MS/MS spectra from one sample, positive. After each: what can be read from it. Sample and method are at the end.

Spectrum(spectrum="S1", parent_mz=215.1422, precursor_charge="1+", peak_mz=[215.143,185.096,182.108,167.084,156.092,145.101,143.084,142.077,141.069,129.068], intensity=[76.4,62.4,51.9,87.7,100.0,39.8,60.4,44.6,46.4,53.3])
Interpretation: Composition C15H19O+; not identified further. Estimated probability 0.95. Observed at 4.5 min.
Fragment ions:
  m/z 129.068 C10H9+ (C5H10O lost)
  m/z 141.069 C11H9+ (C4H10O lost)
  m/z 142.077 C11H10+•
  m/z 143.084 C11H11+ (C4H8O lost)
  m/z 145.101 C11H13+ (C4H6O lost)
  m/z 156.092 C12H12+•
  m/z 167.084 C13H11+ (C2H8O lost)
  m/z 182.108 C14H14+•
  m/z 185.096 C13H13O+ (C2H6 lost)
  m/z 215.143 C15H19O+ (precursor)

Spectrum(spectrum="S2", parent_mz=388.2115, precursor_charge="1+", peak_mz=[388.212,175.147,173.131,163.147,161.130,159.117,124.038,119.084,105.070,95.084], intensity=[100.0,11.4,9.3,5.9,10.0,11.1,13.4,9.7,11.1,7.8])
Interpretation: Composition C22H30NO5+; not identified further. Estimated probability 0.93. Observed at 3.2 min.
Fragment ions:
  m/z 95.084 C7H11+
  m/z 105.070 C8H9+
  m/z 124.038 C6H6NO2+
  m/z 163.147 C12H19+
  m/z 173.131 C13H17+
  m/z 175.147 C13H19+
  m/z 388.212 C22H30NO5+ (precursor)

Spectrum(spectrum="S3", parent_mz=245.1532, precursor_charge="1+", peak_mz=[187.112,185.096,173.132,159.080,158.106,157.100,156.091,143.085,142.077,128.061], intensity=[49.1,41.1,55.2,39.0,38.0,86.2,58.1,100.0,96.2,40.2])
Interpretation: Composition C16H21O2+; not identified further. Estimated probability 1.00. Observed at 3.0 min.
Fragment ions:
  m/z 128.061 C10H8+•
  m/z 142.077 C11H10+•
  m/z 143.085 C11H11+
  m/z 157.100 C12H13+ (C4H8O2 lost)
  m/z 159.080 C11H11O+ (C5H10O lost)
  m/z 173.132 C13H17+ (C3H4O2 lost)
  m/z 185.096 C13H13O+ (C3H8O lost)

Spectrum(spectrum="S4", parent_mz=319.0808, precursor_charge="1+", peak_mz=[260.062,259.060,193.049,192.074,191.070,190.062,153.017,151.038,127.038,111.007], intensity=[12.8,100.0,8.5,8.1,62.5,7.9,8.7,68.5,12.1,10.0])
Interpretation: [M+H]+ of Octoketide 4b (C16H14O7); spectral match. Cc1cc(O)cc2c1C(=O)CC(O)(Cc1cc(=O)cc(O)o1)O2. Observed at 2.9 min.
Fragment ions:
  m/z 111.007 C5H3O3+ (piece *c1cc(=O)cc(O)o1)
  m/z 127.038 C6H7O3+ (piece *Cc1cc(=O)cc(O)o1)
  m/z 151.038 C8H7O3+
  m/z 153.017 C7H5O4+
  m/z 191.070 C11H11O3+
  m/z 193.049 C10H9O4+ (piece *C1(O)CC(=O)c2c(C)cc(O)cc2O1)
  m/z 259.060 C14H11O5+ (C2H4O2 lost)

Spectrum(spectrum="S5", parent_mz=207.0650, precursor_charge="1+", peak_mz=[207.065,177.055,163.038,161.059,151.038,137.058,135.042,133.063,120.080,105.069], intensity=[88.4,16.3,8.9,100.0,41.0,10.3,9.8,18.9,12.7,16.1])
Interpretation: [M+H]+, C11H10O4, Cc1cc(O)cc2c(=O)oc(CO)cc12, 7-hydroxy-3-(hydroxymethyl)-5-methylisochromen-1-one [level 2]. Observed at 2.7 min.
Fragment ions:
  m/z 105.069 C8H9+
  m/z 133.063 C9H9O+ (C2H2O3 lost)
  m/z 151.038 C8H7O3+ (C3H4O lost)
  m/z 161.059 C10H9O2+ (CH2O2 lost)
  m/z 163.038 C9H7O3+ (C2H4O lost)
  m/z 177.055 C10H9O3+ (CH2O lost)
  m/z 207.065 C11H11O4+ (precursor)

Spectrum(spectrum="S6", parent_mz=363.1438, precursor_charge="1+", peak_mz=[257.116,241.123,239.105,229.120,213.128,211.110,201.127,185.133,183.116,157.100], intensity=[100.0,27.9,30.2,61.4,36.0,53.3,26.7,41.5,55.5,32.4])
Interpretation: Composition C19H23O7+; not identified further. Estimated probability 1.00. Observed at 3.9 min.
Fragment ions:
  m/z 157.100 C12H13+
  m/z 183.116 C14H15+
  m/z 201.127 C14H17O+
  m/z 211.110 C15H15O+
  m/z 229.120 C15H17O2+
  m/z 239.105 C16H15O2+
  m/z 257.116 C16H17O3+

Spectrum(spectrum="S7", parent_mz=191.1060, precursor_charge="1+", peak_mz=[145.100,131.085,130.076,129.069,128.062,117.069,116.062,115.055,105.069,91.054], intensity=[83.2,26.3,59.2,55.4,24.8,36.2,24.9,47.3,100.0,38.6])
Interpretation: Ion C12H15O2+, likely [M+H]+ of C12H14O2; structure open. Estimated probability 0.93. Observed at 3.1 min.
Chance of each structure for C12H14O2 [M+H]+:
  3,3,4,7-tetramethyl-2-benzofuran-1-one, Cc1ccc(C)c2c1C(=O)OC2(C)C (0.07)
  3,3,5,7-tetramethyl-2-benzofuran-1-one, Cc1cc(C)c2c(c1)C(C)(C)OC2=O (0.07)
  Cc1ccc(C)c2c1CC(C)OC2=O (in silico) (0.06)
  something else (0.80)
Fragment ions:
  m/z 91.054 C7H7+
  m/z 105.069 C8H9+ (C4H6O2 lost)
  m/z 115.055 C9H7+ (C3H8O2 lost)
  m/z 116.062 C9H8+•
  m/z 117.069 C9H9+ (C3H6O2 lost)
  m/z 128.062 C10H8+•
  m/z 129.069 C10H9+ (C2H6O2 lost)
  m/z 131.085 C10H11+ (C2H4O2 lost)
  m/z 145.100 C11H13+ (CH2O2 lost)

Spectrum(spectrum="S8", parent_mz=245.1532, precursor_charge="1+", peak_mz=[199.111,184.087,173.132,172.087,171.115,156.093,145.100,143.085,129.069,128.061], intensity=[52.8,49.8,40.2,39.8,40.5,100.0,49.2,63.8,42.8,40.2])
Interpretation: Composition C16H21O2+; not identified further. Estimated probability 0.99. Observed at 4.6 min.
Fragment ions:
  m/z 128.061 C10H8+•
  m/z 129.069 C10H9+
  m/z 143.085 C11H11+
  m/z 145.100 C11H13+
  m/z 156.093 C12H12+•
  m/z 171.115 C13H15+ (C3H6O2 lost)
  m/z 172.087 C12H12O+•
  m/z 173.132 C13H17+ (C3H4O2 lost)
  m/z 184.087 C13H12O+•
  m/z 199.111 C14H15O+ (C2H6O lost)

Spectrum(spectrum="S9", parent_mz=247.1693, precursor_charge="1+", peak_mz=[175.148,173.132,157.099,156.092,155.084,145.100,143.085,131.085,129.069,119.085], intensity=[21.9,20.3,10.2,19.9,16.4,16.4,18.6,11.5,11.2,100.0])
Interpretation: Composition C16H23O2+; not identified further. Estimated probability 1.00. Observed at 3.3 min.
Fragment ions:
  m/z 119.085 C9H11+
  m/z 129.069 C10H9+
  m/z 131.085 C10H11+
  m/z 143.085 C11H11+
  m/z 145.100 C11H13+
  m/z 156.092 C12H12+•
  m/z 173.132 C13H17+ (C3H6O2 lost)
  m/z 175.148 C13H19+ (C3H4O2 lost)

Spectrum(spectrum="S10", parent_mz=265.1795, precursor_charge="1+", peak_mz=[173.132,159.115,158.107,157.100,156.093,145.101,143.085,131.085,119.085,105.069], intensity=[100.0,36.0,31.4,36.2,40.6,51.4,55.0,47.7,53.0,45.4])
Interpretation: Composition C16H25O3+; not identified further. Estimated probability 0.99. Observed at 3.4 min.
Fragment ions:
  m/z 105.069 C8H9+
  m/z 119.085 C9H11+
  m/z 131.085 C10H11+
  m/z 143.085 C11H11+
  m/z 145.101 C11H13+
  m/z 173.132 C13H17+ (C3H8O3 lost)

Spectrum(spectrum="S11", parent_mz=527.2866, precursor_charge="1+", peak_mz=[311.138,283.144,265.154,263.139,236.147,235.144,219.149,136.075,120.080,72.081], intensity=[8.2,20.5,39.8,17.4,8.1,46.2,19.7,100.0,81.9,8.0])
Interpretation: Ion C28H39N4O6+, likely [M+H]+ of C28H38N4O6; structure open. Estimated probability 1.00. Observed at 3.4 min.
Chance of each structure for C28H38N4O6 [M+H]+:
  CC(C)C(N)C(=O)NC(Cc1ccc(O)cc1)C(=O)NC(Cc1ccccc1)C(=O)NC(C(=O)O)C(C)C (in silico) (0.19)
  something else (0.81)
Fragment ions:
  m/z 72.081 C4H10N+
  m/z 120.080 C8H10N+
  m/z 136.075 C8H10NO+
  m/z 235.144 C13H19N2O2+
  m/z 265.154 C14H21N2O3+
  m/z 283.144 C17H19N2O2+
  m/z 311.138 C18H19N2O3+

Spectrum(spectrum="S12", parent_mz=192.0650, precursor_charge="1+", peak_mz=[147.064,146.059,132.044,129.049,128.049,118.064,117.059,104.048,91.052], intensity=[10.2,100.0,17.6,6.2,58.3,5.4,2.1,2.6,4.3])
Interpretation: Putatively (2-oxo-2,3-dihydro-1H-indol-3-yl)acetic acid (C10H9NO3, [M+H]+): O=C(O)CC1C(O)=Nc2ccccc21 The spectrum does not separate it from 2-oxo-1,2,3,4-tetrahydroquinoline-4-carboxylic acid (O=C1CC(C(=O)O)c2ccccc2N1). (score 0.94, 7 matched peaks). Observed at 2.5 min.
Fragment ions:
  m/z 104.048 C7H6N+ (C3H4O3 lost)
  m/z 118.064 C8H8N+ (C2H2O3 lost)
  m/z 128.049 C9H6N+ (CH2O2 + H2O lost)
  m/z 132.044 C8H6NO+ (C2H4O2 lost)
  m/z 146.059 C9H8NO+ (CH2O2 lost)

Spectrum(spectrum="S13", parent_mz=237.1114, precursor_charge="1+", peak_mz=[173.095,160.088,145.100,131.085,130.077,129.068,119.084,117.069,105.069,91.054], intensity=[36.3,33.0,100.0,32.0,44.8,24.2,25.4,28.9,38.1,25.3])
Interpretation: Composition C13H17O4+; not identified further. Estimated probability 0.96. Observed at 3.1 min.
Fragment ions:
  m/z 91.054 C7H7+
  m/z 105.069 C8H9+
  m/z 117.069 C9H9+
  m/z 129.068 C10H9+
  m/z 130.077 C10H10+•
  m/z 131.085 C10H11+
  m/z 145.100 C11H13+ (C2H4O4 lost)
  m/z 160.088 C11H12O+•
  m/z 173.095 C12H13O+ (CH2O2 + H2O lost)

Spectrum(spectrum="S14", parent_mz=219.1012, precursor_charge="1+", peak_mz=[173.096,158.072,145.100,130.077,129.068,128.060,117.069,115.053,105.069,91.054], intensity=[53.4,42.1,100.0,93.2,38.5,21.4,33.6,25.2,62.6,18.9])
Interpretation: Ion C13H15O3+, likely [M+H]+ of C13H14O3; structure open. Estimated probability 0.92. Observed at 3.1 min.
Fragment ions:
  m/z 91.054 C7H7+
  m/z 105.069 C8H9+
  m/z 115.053 C9H7+
  m/z 117.069 C9H9+
  m/z 130.077 C10H10+•
  m/z 145.100 C11H13+ (C2H2O3 lost)
  m/z 158.072 C11H10O+•
  m/z 173.096 C12H13O+ (CH2O2 lost)

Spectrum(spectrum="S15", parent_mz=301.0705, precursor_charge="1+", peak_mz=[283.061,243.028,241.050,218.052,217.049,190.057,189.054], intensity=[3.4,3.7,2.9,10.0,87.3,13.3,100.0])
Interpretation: Composition C16H13O6+; not identified further. Estimated probability 1.00. Observed at 2.9 min.
Fragment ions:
  m/z 189.054 C11H9O3+
  m/z 217.049 C12H9O4+ (C4H4O2 lost)

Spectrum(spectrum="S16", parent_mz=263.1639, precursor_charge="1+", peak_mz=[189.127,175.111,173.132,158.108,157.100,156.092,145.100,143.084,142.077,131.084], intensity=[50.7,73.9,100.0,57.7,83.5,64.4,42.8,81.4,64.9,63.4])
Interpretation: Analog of 2H-Cyclopropa[f]benzofuran-2-one, octahydro-5a-methyl-3-methylene-5-(3-oxobutyl)-, (3aR,4aS,5S,5aR,6aR)- (C=C1C(=O)OC2CC3(C)C(CCC(C)=O)C3CC12); mass difference +14.0157, +CH2. Ion C16H23O3+, neutral C16H22O3. The scaffold is a hypothesis. Observed at 3.2 min.
Fragment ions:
  m/z 131.084 C10H11+
  m/z 142.077 C11H10+•
  m/z 143.084 C11H11+
  m/z 145.100 C11H13+
  m/z 156.092 C12H12+•
  m/z 157.100 C12H13+
  m/z 158.108 C12H14+•
  m/z 173.132 C13H17+ (C3H6O3 lost)
  m/z 175.111 C12H15O+ (C4H8O2 lost)
  m/z 189.127 C13H17O+ (C3H6O2 lost)

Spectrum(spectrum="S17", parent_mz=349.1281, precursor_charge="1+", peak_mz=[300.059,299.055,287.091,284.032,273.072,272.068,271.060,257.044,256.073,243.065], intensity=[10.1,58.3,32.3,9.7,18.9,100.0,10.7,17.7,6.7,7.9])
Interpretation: Ion C18H21O7+, likely [M+H]+ of C18H20O7; structure open. Estimated probability 0.96. Observed at 4.0 min.
Fragment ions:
  m/z 272.068 C15H12O5+•
  m/z 287.091 C16H15O5+ (C2H6O2 lost)

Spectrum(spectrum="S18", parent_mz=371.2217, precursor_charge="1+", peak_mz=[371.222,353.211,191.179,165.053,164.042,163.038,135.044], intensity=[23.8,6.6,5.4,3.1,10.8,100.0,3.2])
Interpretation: Composition C23H31O4+; not identified further. Estimated probability 1.00. Observed at 4.4 min.
Fragment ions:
  m/z 163.038 C9H7O3+
  m/z 191.179 C14H23+
  m/z 353.211 C23H29O3+ (H2O lost)
  m/z 371.222 C23H31O4+ (precursor)

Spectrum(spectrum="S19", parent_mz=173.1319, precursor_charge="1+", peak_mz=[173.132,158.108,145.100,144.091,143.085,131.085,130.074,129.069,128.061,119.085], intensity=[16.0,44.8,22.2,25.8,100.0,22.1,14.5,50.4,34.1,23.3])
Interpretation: Composition C13H17+; not identified further. Estimated probability 0.91. Observed at 2.8 min.
Fragment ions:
  m/z 119.085 C9H11+ (C4H6 lost)
  m/z 129.069 C10H9+ (C3H8 lost)
  m/z 131.085 C10H11+ (C3H6 lost)
  m/z 143.085 C11H11+ (C2H6 lost)
  m/z 145.100 C11H13+ (C2H4 lost)
  m/z 158.108 C12H14+•
  m/z 173.132 C13H17+ (precursor)

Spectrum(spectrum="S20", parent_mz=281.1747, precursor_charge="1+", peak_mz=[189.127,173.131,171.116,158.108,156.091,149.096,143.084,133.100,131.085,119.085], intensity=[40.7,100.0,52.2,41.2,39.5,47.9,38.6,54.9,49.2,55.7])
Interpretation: Composition C16H25O4+; not identified further. Estimated probability 1.00. Observed at 2.8 min.
Fragment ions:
  m/z 119.085 C9H11+
  m/z 131.085 C10H11+
  m/z 133.100 C10H13+
  m/z 143.084 C11H11+
  m/z 149.096 C10H13O+
  m/z 158.108 C12H14+•
  m/z 171.116 C13H15+
  m/z 173.131 C13H17+
  m/z 189.127 C13H17O+ (C3H8O3 lost)

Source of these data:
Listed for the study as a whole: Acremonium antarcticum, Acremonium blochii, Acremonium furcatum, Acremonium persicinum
Mass spectrometer: impact HD
Preparation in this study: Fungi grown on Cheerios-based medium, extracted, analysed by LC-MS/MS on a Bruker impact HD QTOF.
Method: LC-MS/MS, Bruker impact HD
Medium: Cheerios-based medium
Project: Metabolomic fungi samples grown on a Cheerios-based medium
Keywords: Metabolomic, fungi, Microbes, Cheerios
Repository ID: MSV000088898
